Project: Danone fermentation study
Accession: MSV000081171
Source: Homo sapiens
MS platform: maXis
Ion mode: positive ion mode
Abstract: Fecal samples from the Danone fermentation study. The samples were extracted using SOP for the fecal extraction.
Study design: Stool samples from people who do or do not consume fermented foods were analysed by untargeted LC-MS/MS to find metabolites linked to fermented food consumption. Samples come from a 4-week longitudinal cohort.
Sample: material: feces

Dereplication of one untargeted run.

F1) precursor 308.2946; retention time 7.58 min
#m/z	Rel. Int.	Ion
79.0538	3	C6H7+
81.0685	5	C6H9+
83.0850	8	C6H11+
95.0835	4
97.0625	7
97.0992	9
107.0836	3
109.0994	3
111.1144	5
121.1004	7	C9H13+
123.1159	3	C9H15+
135.1137	6
149.1284	6
163.1455	3
247.2413	20	C18H31+ (loss of C2H7NO)
252.2303	6	C16H30NO+ (loss of C4H8)
265.2516	29	C18H33O+ (loss of C2H5N)
308.2938	100
-> Ion formula C20H38NO+; adduct and structure open. Confidence 0.99.
Candidates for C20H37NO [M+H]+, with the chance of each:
N-ethenyloctadec-9-enamide, C=CNC(=O)CCCCCCCC=CCCCCCCCC: 0.21
none of these: 0.79

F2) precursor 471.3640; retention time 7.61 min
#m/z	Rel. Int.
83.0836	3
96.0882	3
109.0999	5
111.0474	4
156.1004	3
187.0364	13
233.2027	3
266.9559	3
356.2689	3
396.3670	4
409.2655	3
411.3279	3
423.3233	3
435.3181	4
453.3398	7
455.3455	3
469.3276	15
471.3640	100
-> Unassigned.

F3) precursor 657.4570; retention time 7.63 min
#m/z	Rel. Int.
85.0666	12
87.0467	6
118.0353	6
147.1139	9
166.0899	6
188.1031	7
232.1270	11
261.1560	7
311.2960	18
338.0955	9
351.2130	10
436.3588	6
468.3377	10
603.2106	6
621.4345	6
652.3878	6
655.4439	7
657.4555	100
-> No confident match or formula.

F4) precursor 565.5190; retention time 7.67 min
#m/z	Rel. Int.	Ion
95.0845	7	C7H11+
97.0986	8
109.1003	8	C8H13+
121.1017	9
135.1142	10
153.1264	8	C10H17O+
163.1469	7	C12H19+
199.1695	7
207.1359	13	C13H19O2+
247.2418	19
265.2519	100	C18H33O+
266.1487	7
266.2549	23
283.2624	49	C18H35O2+
284.2651	12
547.5070	10	C36H67O3+ (loss of H2O)
563.3783	10
563.4229	9
-> Ion formula C36H69O4+; adduct and structure open. Confidence 1.00.

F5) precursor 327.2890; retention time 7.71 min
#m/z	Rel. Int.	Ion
81.0684	12
83.0841	6	C6H11+
95.0849	7	C7H11+
97.0999	8	C7H13+
107.0829	5
109.0986	9
111.1150	7
123.1152	13
125.1326	8	C9H17+
141.1263	31	C9H17O+
142.1296	7
245.2253	13	C18H29+ (loss of C2H10O3)
253.2523	16
263.2358	17	C18H31O+ (loss of C2H8O2)
281.2487	13
299.2574	100	C18H35O3+ (loss of C2H4)
300.2611	25
327.2886	11	precursor
-> C20H39O3+; most likely C20H38O3 as [M+H]+. No structure assigned. Confidence 0.97.
Candidates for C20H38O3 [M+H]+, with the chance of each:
ethyl 10-oxooctadecanoate, CCCCCCCCC(=O)CCCCCCCCC(=O)OCC: 0.25
none of these: 0.75

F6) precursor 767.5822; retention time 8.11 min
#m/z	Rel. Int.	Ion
339.2679	5
357.2780	100	C24H37O2+
358.2807	28
713.5538	8
714.5505	6
731.5592	15	C48H75O5+ (loss of 2 H2O)
732.5649	5
749.5696	15	C48H77O6+ (loss of H2O)
750.5718	8
767.5786	22	precursor
-> [M+H]+ of C48H78O7: CC(CCC(=O)O)C1CCC2C3C(O)CC4CC(OC(=O)CCC(C)C5CCC6C7CCC8CC(O)CCC8(C)C7CC(O)C56C)CCC4(C)C3CCC12C, or an isomer much like it. Confidence 0.93.
Candidates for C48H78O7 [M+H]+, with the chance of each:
CC(CCC(=O)OC1CCC2(C)C(CCC3C2CC(O)C2(C)C(C(C)CCC(=O)O)CCC32)C1)C1CCC2C3CCC4CC(O)CCC4(C)C3CC(O)C12C: 0.07
CC(CCC(=O)OC1CCC2(C)C(C1)CC(O)C1C2CCC2(C)C(C(C)CCC(=O)O)CCC12)C1CCC2C3C(O)CC4CC(O)CCC4(C)C3CCC12C: 0.07
CC(CCC(=O)O)C1CCC2C3C(O)CC4CC(OC(=O)CCC(C)C5CCC6C7CCC8CC(O)CCC8(C)C7CC(O)C56C)CCC4(C)C3CCC12C: 0.03
none of these: 0.83

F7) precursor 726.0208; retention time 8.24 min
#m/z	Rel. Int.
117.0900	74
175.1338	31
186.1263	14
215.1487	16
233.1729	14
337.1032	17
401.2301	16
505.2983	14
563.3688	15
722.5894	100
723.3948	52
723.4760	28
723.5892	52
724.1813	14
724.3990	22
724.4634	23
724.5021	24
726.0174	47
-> No annotation.

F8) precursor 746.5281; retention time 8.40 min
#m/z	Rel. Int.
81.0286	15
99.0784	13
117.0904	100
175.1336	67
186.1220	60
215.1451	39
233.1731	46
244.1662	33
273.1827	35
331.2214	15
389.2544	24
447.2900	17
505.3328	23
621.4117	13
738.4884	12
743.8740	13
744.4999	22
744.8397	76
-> No annotation.

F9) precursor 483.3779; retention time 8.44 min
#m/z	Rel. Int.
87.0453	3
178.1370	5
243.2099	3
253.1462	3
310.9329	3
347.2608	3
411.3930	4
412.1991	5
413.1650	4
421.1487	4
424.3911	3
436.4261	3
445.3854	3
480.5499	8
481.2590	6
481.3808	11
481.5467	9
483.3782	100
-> Not annotated.

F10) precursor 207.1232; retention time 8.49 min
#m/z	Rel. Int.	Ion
83.0628	8
124.0856	8	C6H10N3+ (loss of C4H5NO)
148.0868	27	C8H10N3+ (loss of C2H5NO)
165.0750	2
165.1120	48	C8H13N4+ (loss of C2H2O)
166.0999	20
207.1228	100	precursor
-> Ion formula C10H15N4O+; adduct and structure open. Confidence 1.00.

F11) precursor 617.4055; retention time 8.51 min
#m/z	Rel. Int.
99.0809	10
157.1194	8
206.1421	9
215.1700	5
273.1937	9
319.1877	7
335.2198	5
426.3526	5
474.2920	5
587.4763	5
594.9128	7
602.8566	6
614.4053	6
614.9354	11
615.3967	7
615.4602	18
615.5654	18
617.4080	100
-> Unknown.

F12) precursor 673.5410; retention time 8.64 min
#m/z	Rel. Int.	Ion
245.1528	11	C16H21O2+
265.2551	8
279.2313	9	C18H31O2+
283.2629	8
309.2571	28	C23H33+
337.2517	18	C24H33O+
355.2624	100	C24H35O2+
356.2661	36
357.2788	33
373.2726	69	C24H37O3+
374.2755	21
637.5178	20	C42H69O4+ (loss of 2 H2O)
638.5220	11	C42H70O4+•
655.5253	17	C42H71O5+ (loss of H2O)
669.9384	12
670.4547	11
670.9434	11
671.4899	13
-> C42H73O6+; most likely C42H72O6 as [M+H]+. No structure assigned. Confidence 0.95.

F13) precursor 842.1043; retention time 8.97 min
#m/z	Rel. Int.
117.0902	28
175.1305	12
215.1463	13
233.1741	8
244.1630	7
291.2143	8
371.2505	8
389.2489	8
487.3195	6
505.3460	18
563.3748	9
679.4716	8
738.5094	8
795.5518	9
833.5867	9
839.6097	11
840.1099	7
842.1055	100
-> Not annotated.

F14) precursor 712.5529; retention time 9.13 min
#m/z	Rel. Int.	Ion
147.1145	6
149.1311	5	C11H17+
215.1802	4
321.2578	7
339.2670	12	C24H35O+
340.2695	4
366.1397	5
414.2994	100	C26H40NO3+
415.3035	28
416.3054	6
432.3147	7
-> C44H74NO6+; most likely C44H73NO6 as [M+H]+. No structure assigned. Confidence 0.93.
Candidates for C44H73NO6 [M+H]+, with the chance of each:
CCCCCC=CCC=CCCCCCCCC(=O)OC1CCC2(C)C(CCC3C2CC(O)C2(C)C(C(C)CCC(=O)NCC(=O)O)CCC32)C1: 0.48
none of these: 0.52
